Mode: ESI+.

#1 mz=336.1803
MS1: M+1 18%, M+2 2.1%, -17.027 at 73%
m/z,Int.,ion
107.9668,183,
109.0649,117,C7H9O+
111.0801,152,C7H11O+
135.0807,614,C9H11O+
197.0809,939,C10H13O4+
235.0966,1000,C13H15O4+
237.1124,968,C13H17O4+ (C5H9NO lost)
245.1168,218,C15H17O3+ (C3H9NO2 lost)
259.1319,103,
261.1119,151,C15H17O4+ (C3H9NO lost)
269.1168,104,C17H17O3+ (CH9NO2 lost)
291.1216,185,
301.1435,200,C18H21O4+ (H2O + NH3 lost)
319.1535,481,C18H23O5+ (NH3 lost)
ID: Ion C18H26NO5+, likely [M+NH4]+ of C18H22O5; structure open. Confidence 0.86. Retention 928 s. CE 30.
Candidates for C18H22O5 [M+NH4]+, with the chance of each: COc1c(O)c(C)c2c(c1OC)OC(C)(CC=CC(C)=O)C=C2 (in silico), p=0.11; none of these, p=0.89

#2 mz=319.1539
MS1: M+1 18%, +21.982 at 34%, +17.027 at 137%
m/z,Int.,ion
109.0649,165,C7H9O+
111.0805,167,C7H11O+
135.0805,853,C9H11O+
197.0810,1000,C10H13O4+
205.0861,223,C12H13O3+
227.1060,177,C15H15O2+ (C3H8O3 lost)
235.0964,750,C13H15O4+ (C5H8O lost)
237.1125,865,C13H17O4+ (C5H6O lost)
245.1175,228,C15H17O3+ (C3H6O2 lost)
259.1345,169,
261.1127,358,C15H17O4+ (C3H6O lost)
269.1177,158,C17H17O3+ (CH6O2 lost)
291.1230,295,C16H19O5+ (C2H4 lost)
319.1540,531,precursor
ID: Composition C18H23O5+; not identified further. Confidence 0.92. Retention 928 s. CE 30.

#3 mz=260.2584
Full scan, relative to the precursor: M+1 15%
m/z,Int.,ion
58.0652,28,C3H8N+
88.0759,67,C4H10NO+
92.0705,35,C3H10NO2+
195.1571,26,
198.2216,49,C13H28N+ (C2H6O2 lost)
212.2373,243,C14H30N+ (CH4O2 lost)
260.2584,1000,precursor
ID: Composition C15H34NO2+; not identified further. Confidence 1.00. Retention 929 s. CE 30.

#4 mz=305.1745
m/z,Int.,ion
97.1013,70,C7H13+
149.0970,61,C10H13O+
151.0754,1000,C9H11O2+
163.0759,129,C10H11O2+
175.0757,95,C11H11O2+
177.0912,297,C11H13O2+
189.0915,350,C12H13O2+
191.1068,224,C12H15O2+
208.7653,74,
231.1385,62,C15H19O2+ (C3H6O2 lost)
259.1692,125,C17H23O2+ (CH2O2 lost)
269.1532,259,C18H21O2+ (2 H2O lost)
287.1640,436,C18H23O3+ (H2O lost)
305.1748,379,precursor
ID: Composition C18H25O4+; not identified further. Likely class: Benzopyrans. Confidence 1.00. Retention 929 s. CE 30.

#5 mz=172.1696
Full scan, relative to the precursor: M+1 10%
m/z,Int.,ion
57.0702,46,C4H9+
69.0700,12,C5H9+
71.0854,17,C5H11+
74.0601,38,C3H8NO+ (C7H14 lost)
85.1014,6,C6H13+ (C4H9NO lost)
88.0761,137,C4H10NO+ (C6H12 lost)
102.0914,81,C5H12NO+ (C5H10 lost)
116.1066,17,C6H14NO+ (C4H8 lost)
130.9663,13,
148.9769,16,
149.9406,6,
172.1696,1000,precursor
ID: Ion C10H22NO+, likely [M+H]+ of C10H21NO; structure open. Confidence 0.99. Retention 931 s. CE 30.
Candidates for C10H21NO [M+H]+, with the chance of each: Decanamide, CCCCCCCCCC(N)=O, p=0.49; none of these, p=0.51

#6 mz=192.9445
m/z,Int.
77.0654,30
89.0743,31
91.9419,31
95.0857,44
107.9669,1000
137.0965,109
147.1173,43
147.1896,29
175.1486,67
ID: Unknown. Retention 932 s. CE 30.

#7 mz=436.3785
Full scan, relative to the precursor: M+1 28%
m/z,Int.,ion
69.0698,54,C5H9+
89.9272,52,
95.0862,56,C7H11+
107.0858,83,C8H11+
107.9667,148,
109.1006,53,C8H13+
119.0851,54,C9H11+
208.8871,71,
208.9057,103,
257.2281,57,
271.2413,66,
365.3193,220,
383.3305,1000,C27H43O+ (2 H2O + NH3 lost)
436.3756,88,precursor
ID: Composition C27H50NO3+; not identified further. Likely class: Steroids and steroid derivatives. Confidence 1.00. Retention 934 s. CE 30.
Candidates for C27H46O3 [M+NH4]+, with the chance of each: 7alpha,12alpha-dihydroxy-5beta-cholestan-3-one, CC(C)CCCC(C)C1CCC2C3C(O)CC4CC(=O)CCC4(C)C3CC(O)C12C, p=0.11; none of these, p=0.89

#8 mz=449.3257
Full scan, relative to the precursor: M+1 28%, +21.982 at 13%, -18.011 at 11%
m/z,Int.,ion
147.1168,90,C11H15+
253.1953,365,
271.2050,590,C19H27O+
289.2161,1000,C19H29O2+
373.2734,111,C24H37O3+ (C3H8O2 lost)
431.3163,789,C27H43O4+ (H2O lost)
449.3268,619,precursor
ID: Composition C27H45O5+; not identified further. Likely class: Steroids and steroid derivatives. Confidence 1.00. Retention 935 s. CE 30.

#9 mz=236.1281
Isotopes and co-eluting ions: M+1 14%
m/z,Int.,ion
59.0493,48,C3H7O+
94.8605,19,
148.0755,28,
162.0912,110,C10H12NO+ (C3H6O2 lost)
163.8529,20,
190.0863,1000,C11H12NO2+ (C2H6O lost)
236.1284,281,precursor
ID: Ion C13H18NO3+, likely [M+H]+ of C13H17NO3; structure open. Confidence 0.73. Retention 936 s. CE 30.

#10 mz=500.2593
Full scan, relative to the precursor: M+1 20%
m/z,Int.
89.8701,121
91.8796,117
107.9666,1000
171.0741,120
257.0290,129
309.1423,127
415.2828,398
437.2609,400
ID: No confident match or formula. Retention 936 s. CE 30.

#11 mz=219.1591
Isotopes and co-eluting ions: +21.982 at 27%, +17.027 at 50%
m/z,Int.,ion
57.0701,178,C4H9+
59.0494,1000,C3H7O+
68.9130,43,
77.0386,66,C6H5+
87.0444,127,C4H7O2+
94.9594,38,
95.0493,102,C6H7O+
105.0449,79,
141.0007,181,
211.1525,74,
ID: Ion C11H23O4+, likely [M+H]+ of C11H22O4; structure open. Confidence 0.95. Retention 938 s. CE 30.

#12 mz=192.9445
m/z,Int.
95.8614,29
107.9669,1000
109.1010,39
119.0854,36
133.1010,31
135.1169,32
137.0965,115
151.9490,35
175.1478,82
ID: No annotation. Retention 938 s. CE 30.

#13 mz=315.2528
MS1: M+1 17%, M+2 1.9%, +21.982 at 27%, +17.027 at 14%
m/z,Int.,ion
67.0543,293,C5H7+
69.0699,123,C5H9+
81.0704,528,C6H9+
95.0858,465,C7H11+
107.0855,108,C8H11+
109.1012,304,C8H13+
121.1013,141,C9H13+
123.1168,172,C9H15+
135.1169,117,C10H15+
137.1326,110,C10H17+
243.2112,126,C18H27+ (H8O4 lost)
261.2212,274,C18H29O+ (3 H2O lost)
279.2320,1000,C18H31O2+ (2 H2O lost)
297.2423,324,C18H33O3+ (H2O lost)
ID: Ion C18H35O4+, likely [M+H]+ of C18H34O4; structure open. Confidence 0.81. Retention 939 s. CE 30.
Candidates for C18H34O4 [M+H]+, with the chance of each: 18-hydroxy-(9,10)-epoxy-octadecanoate, O=C(O)CCCCCCCC1OC1CCCCCCCCO, p=0.10; none of these, p=0.90

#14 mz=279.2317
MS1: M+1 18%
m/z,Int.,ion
67.0544,373,C5H7+
69.0699,117,C5H9+
81.0704,497,C6H9+
93.0700,106,C7H9+
95.0858,483,C7H11+
109.1012,273,C8H13+
121.1011,120,C9H13+
123.1169,158,C9H15+
135.1171,112,C10H15+
147.1168,84,C11H15+
161.1324,88,C12H17+
243.2117,108,C18H27+ (2 H2O lost)
261.2208,262,C18H29O+ (H2O lost)
279.2320,1000,precursor
ID: Composition C18H31O2+; not identified further. Likely class: Fatty Acyls. Confidence 1.00. Retention 939 s. CE 30.

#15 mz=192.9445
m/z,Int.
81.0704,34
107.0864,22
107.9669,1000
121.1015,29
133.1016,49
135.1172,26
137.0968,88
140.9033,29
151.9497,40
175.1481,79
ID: Unassigned. Retention 943 s. CE 30.

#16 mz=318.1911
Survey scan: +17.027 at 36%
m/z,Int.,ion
53.0018,22,
55.0182,165,C3H3O+
101.0600,30,
111.0442,66,C6H7O2+
113.0596,1000,C6H9O2+
129.0547,47,C6H9O3+
137.1321,24,
196.1866,21,
215.1058,29,
283.1906,81,
ID: Ion C15H28NO6+, likely [M+NH4]+ of C15H24O6; structure open. Confidence 0.90. Retention 943 s. CE 30.
Candidates for C15H24O6 [M+NH4]+, with the chance of each: 2-[2-(2-prop-2-enoyloxypropoxy)propoxy]propyl prop-2-enoate, C=CC(=O)OCC(C)OCC(C)OCC(C)OC(=O)C=C, p=0.23; C=CC(=O)OCC(C)OCC(C)OC(C)COC(=O)C=C, p=0.17; C=CC(=O)OC(C)COCC(C)OCC(C)OC(=O)C=C, p=0.10; 3-[3-(3-prop-2-enoyloxypropoxy)propoxy]propyl prop-2-enoate, C=CC(=O)OCCCOCCCOCCCOC(=O)C=C, p=0.04; none of these, p=0.46

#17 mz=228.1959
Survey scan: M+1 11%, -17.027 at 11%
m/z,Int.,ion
55.0546,242,C4H7+
67.0544,279,C5H7+
69.0700,201,C5H9+
81.0703,372,C6H9+
83.0860,401,C6H11+
95.0858,1000,C7H11+
97.1014,374,C7H13+
109.1011,641,C8H13+
119.0852,131,C9H11+
133.1013,168,C10H13+ (C3H13NO2 lost)
175.1484,865,C13H19+ (2 H2O + NH3 lost)
193.1585,581,C13H21O+ (H2O + NH3 lost)
211.1694,285,C13H23O2+ (NH3 lost)
228.1967,465,precursor
ID: Composition C13H26NO2+; not identified further. Likely class: Fatty Acyls. Confidence 1.00. Retention 944 s. CE 30.

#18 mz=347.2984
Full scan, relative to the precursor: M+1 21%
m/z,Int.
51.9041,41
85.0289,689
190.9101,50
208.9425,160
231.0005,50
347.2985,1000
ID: Unassigned. Retention 945 s. CE 30.

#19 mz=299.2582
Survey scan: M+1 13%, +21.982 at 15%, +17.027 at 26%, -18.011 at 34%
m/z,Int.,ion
55.0545,540,C4H7+
57.0702,310,C4H9+
69.0699,859,C5H9+
83.0860,1000,C6H11+
95.0859,706,C7H11+
97.1013,786,C7H13+
109.1011,356,C8H13+
111.1168,454,C8H15+
245.2281,517,
263.2362,673,C18H31O+ (2 H2O lost)
ID: Composition C18H35O3+; not identified further. Confidence 1.00. Retention 946 s. CE 30.

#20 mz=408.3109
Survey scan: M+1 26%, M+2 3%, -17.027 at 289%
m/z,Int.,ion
145.1013,167,
149.1327,86,
161.1328,44,
199.1485,51,
201.1641,58,
215.1799,78,
245.1545,52,
309.2577,719,C23H33+ (CH9NO4 lost)
319.2426,54,
327.2698,41,
337.2521,181,C24H33O+ (H9NO3 lost)
355.2630,659,C24H35O2+ (2 H2O + NH3 lost)
373.2736,1000,C24H37O3+ (H2O + NH3 lost)
391.2845,432,C24H39O4+ (NH3 lost)
ID: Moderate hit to 12-Ketolithocholic acid, CC(CCC(=O)O)C1CCC2C3CCC4CC(O)CCC4(C)C3CC(=O)C12C; C24H38O4 as [M+NH4]+. The formula is firmer than the structure. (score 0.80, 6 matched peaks). Retention 947 s. CE 30.

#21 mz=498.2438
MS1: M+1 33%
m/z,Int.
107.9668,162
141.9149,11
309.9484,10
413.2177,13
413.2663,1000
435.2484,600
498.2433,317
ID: Unknown. Retention 948 s. CE 30.

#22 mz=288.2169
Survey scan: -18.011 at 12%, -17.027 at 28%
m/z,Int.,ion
67.0545,890,C5H7+
81.0703,385,C6H9+
85.0650,360,C5H9O+
113.0594,1000,C6H9O2+
131.0702,433,C6H11O3+
271.1899,656,C15H27O4+ (NH3 lost)
ID: Composition C15H30NO4+; not identified further. Confidence 1.00. Retention 948 s. CE 30.

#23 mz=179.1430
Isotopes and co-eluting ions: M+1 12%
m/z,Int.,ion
69.0696,30,C5H9+
81.0703,42,C6H9+ (C6H10O lost)
95.0493,108,C6H7O+ (C6H12 lost)
95.0857,49,C7H11+ (C5H8O lost)
105.0701,22,C8H9+ (C4H10O lost)
109.0649,105,C7H9O+ (C5H10 lost)
119.0854,23,C9H11+ (C3H8O lost)
121.1012,26,C9H13+ (C3H6O lost)
123.0801,65,C8H11O+ (C4H8 lost)
133.1022,19,C10H13+ (C2H6O lost)
137.0964,41,C9H13O+ (C3H6 lost)
155.9749,28,
161.1326,28,C12H17+ (H2O lost)
179.1432,1000,precursor
ID: Composition C12H19O+; not identified further. Confidence 1.00. Retention 949 s. CE 30.

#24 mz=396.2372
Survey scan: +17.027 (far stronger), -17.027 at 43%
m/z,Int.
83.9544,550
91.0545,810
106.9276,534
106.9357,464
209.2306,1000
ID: Not annotated. Retention 949 s. CE 30.

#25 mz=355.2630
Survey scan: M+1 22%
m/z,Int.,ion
81.0706,37,C6H9+
145.1014,246,C11H13+
147.1170,33,C11H15+
149.1327,86,C11H17+
159.1170,37,C12H15+
199.1484,49,C15H19+
201.1636,31,C15H21+
213.1639,37,C16H21+
215.1796,35,C16H23+
245.1536,42,C16H21O2+
309.2578,623,C23H33+ (CH2O2 lost)
319.2429,31,C24H31+ (2 H2O lost)
337.2529,124,C24H33O+ (H2O lost)
355.2633,1000,precursor
ID: Composition C24H35O2+; not identified further. Likely class: Steroids and steroid derivatives. Confidence 1.00. May be an in-source fragment of scan 20. Retention 951 s. CE 30.

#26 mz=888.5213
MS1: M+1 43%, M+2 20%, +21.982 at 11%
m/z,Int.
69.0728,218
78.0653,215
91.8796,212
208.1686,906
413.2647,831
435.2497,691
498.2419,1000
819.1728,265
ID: Not annotated. Retention 951 s. CE 30.

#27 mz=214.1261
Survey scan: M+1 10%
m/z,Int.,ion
57.0702,251,C4H9+
71.0856,228,C5H11+
102.0009,1000,C3H4NOS+
107.0818,61,
124.9100,58,
129.0315,61,
214.1263,762,precursor
ID: Octhilinone, CCCCCCCCn1sccc1=O; C11H19NOS, [M+H]+. No standard was run. Confidence 0.96. Retention 952 s. CE 30.
Candidates for C11H19NOS [M+H]+, with the chance of each: Octhilinone, CCCCCCCCn1sccc1=O, p=0.96; none of these, p=0.04

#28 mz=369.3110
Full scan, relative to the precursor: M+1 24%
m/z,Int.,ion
81.0697,12,
83.0858,13,
95.0863,13,
98.0604,16,
306.2477,11,
306.2792,1000,C20H36NO+ (CH5NO2 lost)
323.3060,446,C20H39N2O+ (CH2O2 lost)
351.2682,18,
352.2855,73,C21H38NO3+ (NH3 lost)
369.3114,246,precursor
ID: Ion C21H41N2O3+, likely [M+H]+ of C21H40N2O3; structure open. Confidence 0.95. Retention 952 s. CE 30.

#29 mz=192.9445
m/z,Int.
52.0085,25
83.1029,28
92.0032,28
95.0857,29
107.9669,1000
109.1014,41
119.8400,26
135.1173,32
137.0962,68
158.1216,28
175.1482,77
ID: No annotation. Retention 953 s. CE 30.

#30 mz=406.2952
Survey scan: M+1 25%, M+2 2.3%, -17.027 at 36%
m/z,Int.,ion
145.1015,73,C11H13+
147.1170,183,C11H15+
161.1327,32,
165.1274,28,
199.1481,33,
211.1481,24,
213.1638,40,
229.1592,22,
307.2422,93,C23H31+ (CH9NO4 lost)
325.2528,532,C23H33O+ (CH7NO3 lost)
335.2372,74,C24H31O+ (H9NO3 lost)
353.2476,161,C24H33O2+ (2 H2O + NH3 lost)
371.2582,1000,C24H35O3+ (H2O + NH3 lost)
389.2689,324,C24H37O4+ (NH3 lost)
ID: Composition C24H40NO4+; not identified further. Confidence 1.00. Retention 956 s. CE 30.

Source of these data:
MS platform: Thermo Q Exactive Orbitrap
Study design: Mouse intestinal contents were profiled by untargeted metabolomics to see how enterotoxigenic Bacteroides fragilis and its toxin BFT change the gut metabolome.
This injection: run type: pooled QC; chromatography: Reversed phase; Thermo Hypersil GOLD aQ (100 x 2.1mm,1.9um); material: Feces
Data set: An anaerobic pathogen operates oxidative metabolism to colonize the inflamed intestine
